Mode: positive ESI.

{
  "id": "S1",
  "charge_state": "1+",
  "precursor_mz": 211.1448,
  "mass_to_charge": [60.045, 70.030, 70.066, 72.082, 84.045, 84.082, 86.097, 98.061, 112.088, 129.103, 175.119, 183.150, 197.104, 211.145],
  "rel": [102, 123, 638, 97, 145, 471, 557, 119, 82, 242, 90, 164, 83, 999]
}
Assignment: The ion is C11H19N2O2+. RT 0.6 min.
Annotated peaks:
- 60.045 = C2H6NO+
- 70.030 = C3H4NO+
- 70.066 = C4H8N+
- 72.082 = C4H10N+
- 84.045 = C4H6NO+
- 84.082 = C5H10N+
- 86.097 = C5H12N+
- 98.061 = C5H8NO+
- 129.103 = C6H13N2O+ (loss of C5H6O)
- 183.150 = C10H19N2O+ (loss of CO)
- 211.145 = C11H19N2O2+ precursor
Structure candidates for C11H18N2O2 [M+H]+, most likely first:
- Cyclo(proline-leucine), CC(C)CC1NC(=O)C2CCCN2C1=O (0.20)
- not listed (0.80)

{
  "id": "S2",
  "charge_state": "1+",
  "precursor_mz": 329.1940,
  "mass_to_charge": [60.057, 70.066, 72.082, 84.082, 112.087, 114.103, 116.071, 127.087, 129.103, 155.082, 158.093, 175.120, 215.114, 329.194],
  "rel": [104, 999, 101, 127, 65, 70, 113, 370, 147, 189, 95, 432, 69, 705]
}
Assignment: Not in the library, but it fragments like a known compound (CCC(C)C(N)C(=O)N1CCCC1C(=O)NC(CCCN=C(N)N)C(=O)O) offset by -56.0626 = -C4H8. Ion C13H25N6O4+, neutral C13H24N6O4. Treat the relationship as a lead only. RT 0.6 min.
Annotated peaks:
- 70.066 = C4H8N+
- 72.082 = C4H10N+
- 84.082 = C5H10N+
- 112.087 = C5H10N3+
- 114.103 = C5H12N3+
- 116.071 = C5H10NO2+
- 127.087 = C6H11N2O+
- 155.082 = C7H11N2O2+
- 158.093 = C6H12N3O2+
- 175.120 = C6H15N4O2+
- 329.194 = C13H25N6O4+ precursor

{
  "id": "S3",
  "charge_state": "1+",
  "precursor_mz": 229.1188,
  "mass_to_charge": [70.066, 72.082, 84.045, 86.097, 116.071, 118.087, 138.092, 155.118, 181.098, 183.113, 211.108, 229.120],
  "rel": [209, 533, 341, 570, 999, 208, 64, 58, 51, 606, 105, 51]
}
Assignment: Neutral formula C10H16N2O4 ([M+H]+); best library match Pyroglutamylvaline, SMILES CC(C)C(NC(=O)C1CCC(=O)N1)C(=O)O. RT 1.8 min.
Annotated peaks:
- 70.066 = C4H8N+ pyrrolinium (proline/pyrrolidine immonium)
- 72.082 = C4H10N+ valine immonium
- 84.045 = C4H6NO+ (*C1CCC(=O)N1)
- 86.097 = C5H12N+
- 116.071 = C5H10NO2+
- 118.087 = C5H12NO2+
- 138.092 = C8H12NO+ (loss of C2H5NO3)
- 155.118 = C8H15N2O+ (loss of C2H2O3)
- 183.113 = C9H15N2O2+ (loss of CH2O2)
- 211.108 = C10H15N2O3+ (loss of H2O)
- 229.120 = C10H17N2O4+ precursor

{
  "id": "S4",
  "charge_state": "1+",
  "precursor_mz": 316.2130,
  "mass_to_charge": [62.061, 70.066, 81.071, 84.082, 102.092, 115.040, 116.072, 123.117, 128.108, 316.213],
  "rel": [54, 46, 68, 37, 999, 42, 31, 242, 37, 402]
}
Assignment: C16H30NO5+; most likely C16H29NO5 as [M+H]+. No structure assigned. Class: Fatty Acyls. RT 2.2 min.
Annotated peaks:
- 62.061 = C2H8NO+
- 70.066 = C4H8N+
- 81.071 = C6H9+
- 102.092 = C5H12NO+
- 115.040 = C5H7O3+
- 123.117 = C9H15+
- 316.213 = C16H30NO5+ precursor
Structure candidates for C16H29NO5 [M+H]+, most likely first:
- COC(=O)CCC(=O)OCCN1C(C)(C)CC(O)CC1(C)C (0.10)
- CC1(C)CC(OC(=O)CCCC(=O)O)CC(C)(C)N1CCO (in silico) (0.04)
- COC(=O)CCC(=O)OC1CC(C)(C)N(CCO)C(C)(C)C1 (in silico) (0.04)
- not listed (0.82)

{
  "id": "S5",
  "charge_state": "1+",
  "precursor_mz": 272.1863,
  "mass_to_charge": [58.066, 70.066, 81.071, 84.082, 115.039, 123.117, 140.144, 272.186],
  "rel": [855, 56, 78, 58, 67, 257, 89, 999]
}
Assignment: C14H26NO4+; most likely C14H25NO4 as [M+H]+. No structure assigned. Class: Fatty Acyls. RT 2.7 min.
Annotated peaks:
- 58.066 = C3H8N+
- 70.066 = C4H8N+
- 81.071 = C6H9+
- 84.082 = C5H10N+
- 115.039 = C5H7O3+
- 123.117 = C9H15+
- 140.144 = C9H18N+
- 272.186 = C14H26NO4+ precursor
Structure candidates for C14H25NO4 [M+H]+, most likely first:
- COC(=O)CCC(=O)OC1CC(C)(C)NC(C)(C)C1 (0.25)
- CC1(C)CC(OC(=O)CCCC(=O)O)CC(C)(C)N1 (0.23)
- CC(CC(=O)OC1CC(C)(C)NC(C)(C)C1)C(=O)O (0.04)
- not listed (0.48)

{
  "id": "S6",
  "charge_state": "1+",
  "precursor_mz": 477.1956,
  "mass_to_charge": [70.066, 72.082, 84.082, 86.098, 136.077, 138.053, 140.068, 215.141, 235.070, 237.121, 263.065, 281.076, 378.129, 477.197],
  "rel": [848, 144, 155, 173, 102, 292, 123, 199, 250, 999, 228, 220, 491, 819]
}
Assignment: C20H30N4NaO8+; most likely C20H30N4O8 as [M+Na]+. No structure assigned. RT 3.6 min.
Annotated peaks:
- 70.066 = C4H8N+
- 72.082 = C4H10N+
- 84.082 = C5H10N+
- 86.098 = C5H12N+
- 136.077 = C8H10NO+
- 138.053 = C5H9NNaO2+
- 140.068 = C5H11NNaO2+
- 235.070 = C9H12N2NaO4+
- 263.065 = C10H12N2NaO5+
- 281.076 = C10H14N2NaO6+
- 378.129 = C15H21N3NaO7+ (loss of C5H9NO)
- 477.197 = C20H30N4NaO8+ precursor
Structure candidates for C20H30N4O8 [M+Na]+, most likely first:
- CC(C)C(NC(=O)C1CCCN1C(=O)C(CCC(=O)O)NC(=O)C1CCC(=O)N1)C(=O)O (in silico) (0.19)
- not listed (0.81)

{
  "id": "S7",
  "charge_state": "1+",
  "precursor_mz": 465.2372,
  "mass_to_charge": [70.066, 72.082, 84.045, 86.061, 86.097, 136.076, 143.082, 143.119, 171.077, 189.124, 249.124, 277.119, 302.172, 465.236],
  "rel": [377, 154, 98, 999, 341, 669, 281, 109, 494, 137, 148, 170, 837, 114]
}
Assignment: C22H33N4O7+; most likely C22H32N4O7 as [M+H]+. No structure assigned. Class: Carboxylic acids and derivatives. RT 4.1 min.
Annotated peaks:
- 70.066 = C4H8N+
- 72.082 = C4H10N+
- 84.045 = C4H6NO+
- 86.061 = C4H8NO+
- 86.097 = C5H12N+
- 136.076 = C8H10NO+
- 143.082 = C6H11N2O2+
- 143.119 = C7H15N2O+
- 171.077 = C7H11N2O3+
- 189.124 = C8H17N2O3+
- 249.124 = C13H17N2O3+
- 277.119 = C14H17N2O4+
- 302.172 = C13H24N3O5+
- 465.236 = C22H33N4O7+ precursor

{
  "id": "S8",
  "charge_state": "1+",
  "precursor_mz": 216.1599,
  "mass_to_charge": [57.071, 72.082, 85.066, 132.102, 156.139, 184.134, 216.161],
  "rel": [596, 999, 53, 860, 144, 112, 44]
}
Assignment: C11H22NO3+; most likely C11H21NO3 as [M+H]+. No structure assigned. RT 6.6 min.
Annotated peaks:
- 57.071 = C4H9+
- 72.082 = C4H10N+
- 85.066 = C5H9O+
- 132.102 = C6H14NO2+ (loss of C5H8O)
- 156.139 = C9H18NO+ (loss of C2H4O2)
- 184.134 = C10H18NO2+ (loss of CH4O)
- 216.161 = C11H22NO3+ precursor

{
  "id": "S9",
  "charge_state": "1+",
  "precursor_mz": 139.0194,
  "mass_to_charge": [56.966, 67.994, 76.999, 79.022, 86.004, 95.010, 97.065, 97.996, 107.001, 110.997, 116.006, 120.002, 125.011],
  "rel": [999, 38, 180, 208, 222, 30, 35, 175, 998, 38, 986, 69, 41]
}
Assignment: Unknown. RT 7.8 min.

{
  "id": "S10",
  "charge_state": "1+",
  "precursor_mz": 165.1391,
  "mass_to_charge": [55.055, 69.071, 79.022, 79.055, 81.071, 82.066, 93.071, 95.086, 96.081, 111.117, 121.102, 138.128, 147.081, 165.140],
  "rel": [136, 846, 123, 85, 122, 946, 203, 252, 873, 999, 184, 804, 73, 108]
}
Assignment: C10H17N2+; most likely C10H16N2 as [M+H]+. No structure assigned. RT 8.4 min.
Annotated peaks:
- 55.055 = C4H7+
- 69.071 = C5H9+ (loss of C5H8N2)
- 79.055 = C6H7+ (loss of C4H10N2)
- 81.071 = C6H9+ (loss of C4H8N2)
- 82.066 = C5H8N+ (loss of C5H9N)
- 93.071 = C7H9+ (loss of C3H8N2)
- 95.086 = C7H11+ (loss of C3H6N2)
- 96.081 = C6H10N+ (loss of C4H7N)
- 111.117 = C8H15+ (loss of C2H2N2)
- 121.102 = C9H13+ (loss of CH4N2)
- 138.128 = C9H16N+ (loss of HCN)
- 165.140 = C10H17N2+ precursor
Structure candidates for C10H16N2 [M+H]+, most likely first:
- 2,5-diisocyano-2,5-dimethylhexane, [C-]#[N+]C(C)(C)CCC(C)(C)[N+]#[C-] (0.27)
- 2,5-diisocyano-2,4-dimethylhexane, [C-]#[N+]C(C)C(C)CC(C)(C)[N+]#[C-] (0.04)
- 2,2,5,5-tetramethylhexanedinitrile, CC(C)(C#N)CCC(C)(C)C#N (0.03)
- not listed (0.66)

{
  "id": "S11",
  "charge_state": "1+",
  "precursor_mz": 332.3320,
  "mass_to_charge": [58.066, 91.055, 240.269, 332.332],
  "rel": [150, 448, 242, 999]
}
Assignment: The ion is C23H42N+. RT 10.6 min.
Annotated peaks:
- 58.066 = C3H8N+
- 91.055 = C7H7+
- 240.269 = C16H34N+ (loss of C7H8)
- 332.332 = C23H42N+ precursor

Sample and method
Sample origin: Bifidobacterium longum
MS platform: Q Exactive
Study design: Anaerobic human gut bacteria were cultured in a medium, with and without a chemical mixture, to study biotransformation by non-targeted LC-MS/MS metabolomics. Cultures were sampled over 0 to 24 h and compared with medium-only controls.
Strain: ATCC 15697
Method: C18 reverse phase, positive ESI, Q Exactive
Treatment: no chemical mixture (control)
Extract: methanol-water 1:1
Time: 0 h
Study: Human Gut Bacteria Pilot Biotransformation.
